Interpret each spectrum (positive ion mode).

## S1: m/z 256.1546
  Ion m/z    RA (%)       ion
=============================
 181.0863        55 C10H13O3+
 139.0757        49 C8H11O2+
 135.0808        44 C9H11O+
 123.0807        55
 111.0807        55 C7H11O+
 109.0651        69  C7H9O+
  99.0442        41 C5H7O2+
  97.0649       100  C6H9O+
  95.0856        49  C7H11+
  93.0700        51   C7H9+
Annotation?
Ion formula C13H22NO4+; adduct and structure open. Retention 2.2 min.

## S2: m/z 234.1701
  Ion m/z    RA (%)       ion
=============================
 199.0970        89
 181.0862        37
 171.1017       100 C9H15O3+
 153.0912        61 C9H13O2+
 141.0914        43 C8H13O2+
 125.0964        49 C8H13O+
 111.0806        66 C7H11O+
 111.0443        48 C6H7O2+
 103.0391        55 C4H7O3+
  97.1013        85  C7H13+
What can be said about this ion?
C11H24NO4+; most likely C11H20O4 as [M+NH4]+. No structure assigned. Retention 2.2 min.

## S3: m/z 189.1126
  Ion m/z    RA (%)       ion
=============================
 131.0707         7 C6H11O3+
 127.0756         7 C7H11O2+
 123.0807        13
 101.0599        50 C5H9O2+
  99.0806        34 C6H11O+
  97.0649        24  C6H9O+
  95.0856        43  C7H11+
  71.0495        11  C4H7O+
  67.0546         8   C5H7+
  59.0497       100  C3H7O+
What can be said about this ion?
Ion formula C9H17O4+; adduct and structure open. Retention 2.2 min.

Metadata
Source: Mus musculus
Acquired on: Q Exactive
Treatment: mono-colonized with Bacteroides uniformis
Material: feces
Title: Mono-Colonized GF Reporter Mice
